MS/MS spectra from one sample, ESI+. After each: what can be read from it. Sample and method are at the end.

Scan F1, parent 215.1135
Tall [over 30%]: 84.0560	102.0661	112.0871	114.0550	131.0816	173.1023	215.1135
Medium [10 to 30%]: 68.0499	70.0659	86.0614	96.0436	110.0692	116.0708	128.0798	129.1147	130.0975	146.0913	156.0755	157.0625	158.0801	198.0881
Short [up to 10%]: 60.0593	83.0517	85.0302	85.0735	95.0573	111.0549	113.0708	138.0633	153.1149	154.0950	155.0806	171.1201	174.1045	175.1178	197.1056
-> Peaks explained: 173.1023 C6H13N4O2+, 114.0550 C5H8NO2+. Likely formula C8H14N4O3 ([M+H]+, ion C8H15N4O3+). Likely class: Carboxylic acids and derivatives. RT 19 s.
Structure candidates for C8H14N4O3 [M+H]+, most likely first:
  CC(=O)NC(CC1CNC(=N)N1)C(=O)O (in silico): 0.13
  CC(=O)N(C(=N)N)C1CNC(C(=O)O)C1 (in silico): 0.03
  something else: 0.84

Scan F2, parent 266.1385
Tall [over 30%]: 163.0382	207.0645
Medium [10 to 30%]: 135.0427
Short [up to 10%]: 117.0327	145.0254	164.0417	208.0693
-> Losses: C3H9N (trimethylamine) to 207.0645. Marker ions: 163.0382 caffeoyl acylium. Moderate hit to Caffeoylcholine, C[N+](C)(C)CCOC(=O)C=Cc1ccc(O)c(O)c1; C14H20NO4 as [M]+. The formula is firmer than the structure. RT 51 s.

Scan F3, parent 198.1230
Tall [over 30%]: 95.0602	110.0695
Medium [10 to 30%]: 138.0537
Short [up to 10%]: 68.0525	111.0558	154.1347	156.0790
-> Composition C9H16N3O2+; not identified further. RT 15 s.
Structure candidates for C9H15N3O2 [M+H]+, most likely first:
  Hercynine, C[N+](C)(C)C(Cc1cnc[nH]1)C(=O)[O-]: 0.36
  CC(CC(=O)O)NCCc1c[nH]cn1: 0.03
  something else: 0.61

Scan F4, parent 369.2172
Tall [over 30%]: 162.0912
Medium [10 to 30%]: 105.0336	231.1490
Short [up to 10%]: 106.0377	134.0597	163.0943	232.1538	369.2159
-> Fragment formulas: 231.1490 C14H19N2O+, 162.0912 C10H12NO+, 105.0336 C7H5O+. Likely formula C22H28N2O3 ([M+H]+, ion C22H29N2O3+). RT 211 s.

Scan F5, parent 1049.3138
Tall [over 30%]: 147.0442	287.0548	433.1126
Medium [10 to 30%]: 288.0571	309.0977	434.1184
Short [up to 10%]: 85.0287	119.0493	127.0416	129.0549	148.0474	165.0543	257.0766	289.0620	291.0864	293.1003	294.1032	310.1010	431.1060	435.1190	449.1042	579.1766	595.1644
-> Assigned ions: 433.1126 C21H21O10+, 287.0548 C15H11O6+, 147.0442 C9H7O2+. Composition C48H57O26+; not identified further. Likely class: Flavonoids. RT 228 s.

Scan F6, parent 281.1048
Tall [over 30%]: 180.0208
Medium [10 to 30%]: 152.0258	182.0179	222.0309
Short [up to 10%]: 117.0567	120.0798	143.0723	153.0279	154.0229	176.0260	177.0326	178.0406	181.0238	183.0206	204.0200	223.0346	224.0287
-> Fragment formulas: 222.0309 C11H9ClNO2+, 180.0208 C9H7ClNO+, 152.0258 C8H7ClN+. Composition C14H18ClN2O2+; not identified further. Likely class: Carboxylic acids and derivatives. RT 210 s.

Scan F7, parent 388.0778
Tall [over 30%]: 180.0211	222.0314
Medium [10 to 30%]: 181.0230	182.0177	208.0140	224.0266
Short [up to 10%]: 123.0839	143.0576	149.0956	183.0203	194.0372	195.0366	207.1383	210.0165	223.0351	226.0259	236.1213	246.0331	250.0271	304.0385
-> Main product ions: 222.0314 C11H9ClNO2+, 180.0211 C9H7ClNO+. Likely formula C16H18ClNO8 ([M+H]+, ion C16H19ClNO8+). RT 195 s.

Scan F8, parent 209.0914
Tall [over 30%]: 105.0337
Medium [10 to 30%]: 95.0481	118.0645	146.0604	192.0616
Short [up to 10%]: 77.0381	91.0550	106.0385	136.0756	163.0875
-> Likely formula C10H12N2O3 ([M+H]+, ion C10H13N2O3+). RT 31 s.
Structure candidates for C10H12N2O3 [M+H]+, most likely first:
  3-amino-2-benzamidopropanoic acid, NCC(NC(=O)c1ccccc1)C(=O)O: 0.22
  3-(Benzoylamino)-Alanine, NC(CNC(=O)c1ccccc1)C(=O)O: 0.05
  something else: 0.73

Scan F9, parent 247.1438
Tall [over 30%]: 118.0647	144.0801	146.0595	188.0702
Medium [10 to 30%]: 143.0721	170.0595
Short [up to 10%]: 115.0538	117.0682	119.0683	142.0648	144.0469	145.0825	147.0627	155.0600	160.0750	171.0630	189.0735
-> Peaks explained: 188.0702 C11H10NO2+, 146.0595 C9H8NO+, 144.0801 C10H10N+, 118.0647 C8H8N+. Composition C14H19N2O2+; not identified further. Likely class: Carboxylic acids and derivatives. RT 75 s.

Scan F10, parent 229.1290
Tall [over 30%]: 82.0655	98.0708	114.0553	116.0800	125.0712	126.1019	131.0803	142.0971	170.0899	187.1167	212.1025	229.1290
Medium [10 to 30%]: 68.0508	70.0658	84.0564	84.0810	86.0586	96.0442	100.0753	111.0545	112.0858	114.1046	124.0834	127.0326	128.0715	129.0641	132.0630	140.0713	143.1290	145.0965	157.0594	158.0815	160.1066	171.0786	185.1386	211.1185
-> Fragment formulas: 126.1019 C6H12N3+, 114.0553 C5H8NO2+. Composition C9H17N4O3+; not identified further. RT 19 s.

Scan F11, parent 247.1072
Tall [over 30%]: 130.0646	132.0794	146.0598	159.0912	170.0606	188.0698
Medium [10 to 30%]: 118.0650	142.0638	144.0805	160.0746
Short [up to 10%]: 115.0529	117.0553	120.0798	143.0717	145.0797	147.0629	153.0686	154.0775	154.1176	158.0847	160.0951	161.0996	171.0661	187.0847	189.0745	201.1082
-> Characteristic ions: 159.0912 tryptophan immonium. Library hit: N-Acetyltryptophan; C13H14N2O3; [M+H]+; CC(O)=NC(Cc1c[nH]c2ccccc12)C(=O)O. Compound class: Carboxylic acids and derivatives. RT 220 s.

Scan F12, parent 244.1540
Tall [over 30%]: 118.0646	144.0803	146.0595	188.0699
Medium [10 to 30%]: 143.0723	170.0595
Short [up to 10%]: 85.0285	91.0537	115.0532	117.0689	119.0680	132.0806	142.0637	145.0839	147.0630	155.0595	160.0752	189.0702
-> Peaks explained: 146.0595 C9H8NO+, 144.0803 C10H10N+, 118.0646 C8H8N+. Composition C12H22NO4+; not identified further. Likely class: Fatty Acyls. RT 79 s.

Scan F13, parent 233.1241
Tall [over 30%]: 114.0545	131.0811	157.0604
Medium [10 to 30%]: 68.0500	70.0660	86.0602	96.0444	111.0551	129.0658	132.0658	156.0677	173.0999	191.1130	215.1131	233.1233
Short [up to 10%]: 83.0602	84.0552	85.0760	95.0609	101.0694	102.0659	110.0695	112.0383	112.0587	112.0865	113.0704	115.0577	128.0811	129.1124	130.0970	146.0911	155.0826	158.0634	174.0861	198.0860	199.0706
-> Fragment formulas: 157.0604 C6H9N2O3+, 131.0811 C5H11N2O2+, 114.0545 C5H8NO2+. Likely formula C8H16N4O4 ([M+H]+, ion C8H17N4O4+). Likely class: Carboxylic acids and derivatives. RT 15 s.
Structure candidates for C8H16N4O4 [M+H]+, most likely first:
  CC(=O)NC(CC(O)CN=C(N)N)C(=O)O: 0.36
  something else: 0.64

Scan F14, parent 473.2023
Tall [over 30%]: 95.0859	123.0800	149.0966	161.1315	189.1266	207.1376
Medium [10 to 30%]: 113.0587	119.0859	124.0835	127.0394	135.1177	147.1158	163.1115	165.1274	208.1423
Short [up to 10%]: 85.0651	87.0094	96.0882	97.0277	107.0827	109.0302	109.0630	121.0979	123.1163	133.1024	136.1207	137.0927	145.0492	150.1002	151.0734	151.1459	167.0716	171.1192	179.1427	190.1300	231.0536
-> Fragment formulas: 207.1376 C13H19O2+, 149.0966 C10H13O+, 123.0800 C8H11O+. Composition C22H33O11+; not identified further. RT 219 s.

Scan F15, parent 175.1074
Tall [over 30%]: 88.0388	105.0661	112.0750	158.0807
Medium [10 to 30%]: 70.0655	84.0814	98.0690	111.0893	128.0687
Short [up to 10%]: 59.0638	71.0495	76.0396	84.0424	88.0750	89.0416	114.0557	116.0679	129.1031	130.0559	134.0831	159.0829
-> Assigned ions: 158.0807 C7H12NO3+, 112.0750 C6H10NO+, 105.0661 C3H9N2O2+, 88.0388 C3H6NO2+. Likely formula C7H14N2O3 ([M+H]+, ion C7H15N2O3+). Likely class: Carboxylic acids and derivatives. RT 22 s.
Structure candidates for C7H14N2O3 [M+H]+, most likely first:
  2-amino-3-(butanoylamino)propanoic acid, CCCC(=O)NCC(N)C(=O)O: 0.21
  CCCC(=O)NC(CN)C(=O)O (in silico): 0.07
  something else: 0.72

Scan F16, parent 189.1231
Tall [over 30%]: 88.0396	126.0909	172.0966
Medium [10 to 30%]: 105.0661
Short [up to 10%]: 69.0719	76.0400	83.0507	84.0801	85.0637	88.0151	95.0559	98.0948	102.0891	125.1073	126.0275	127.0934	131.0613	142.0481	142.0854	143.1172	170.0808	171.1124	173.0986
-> Fragments: 172.0966 C8H14NO3+, 143.1172 C7H15N2O+, 142.0854 C7H12NO2+, 126.0909 C7H12NO+, 105.0661 C3H9N2O2+, 88.0396 C3H6NO2+. Likely formula C8H16N2O3 ([M+H]+, ion C8H17N2O3+). Likely class: Carboxylic acids and derivatives. RT 26 s.

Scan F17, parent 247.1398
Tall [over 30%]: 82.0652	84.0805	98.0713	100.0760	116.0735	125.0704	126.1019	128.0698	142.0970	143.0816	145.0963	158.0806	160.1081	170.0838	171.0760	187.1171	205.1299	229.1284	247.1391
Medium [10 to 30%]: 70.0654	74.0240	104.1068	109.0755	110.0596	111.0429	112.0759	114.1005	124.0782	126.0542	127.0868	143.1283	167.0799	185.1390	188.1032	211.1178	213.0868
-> Assigned ions: 205.1299 C7H17N4O3+, 187.1171 C7H15N4O2+, 171.0760 C7H11N2O3+, 128.0698 C6H10NO2+, 126.1019 C6H12N3+, 125.0704 C6H9N2O+. Likely formula C9H18N4O4 ([M+H]+, ion C9H19N4O4+). Likely class: Carboxylic acids and derivatives. RT 15 s.

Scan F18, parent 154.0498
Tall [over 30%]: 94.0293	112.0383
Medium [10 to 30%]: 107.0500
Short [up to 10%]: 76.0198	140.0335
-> Peaks explained: 140.0335 C6H6NO3+, 112.0383 C5H6NO2+, 94.0293 C5H4NO+. Likely formula C7H7NO3 ([M+H]+, ion C7H8NO3+). Likely class: Pyridines and derivatives. RT 91 s.

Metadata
Source given for the study: food metagenome
Acquired on: maXis
Material: Tempeh_fermented_soybean_product
Method: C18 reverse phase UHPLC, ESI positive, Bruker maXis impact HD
Food category: food_source_complex
Setting: solid material, frozen
Extract: ethanol-water (19:1)
Dataset: GFOP - Food - Beverage - Data set 1
MassIVE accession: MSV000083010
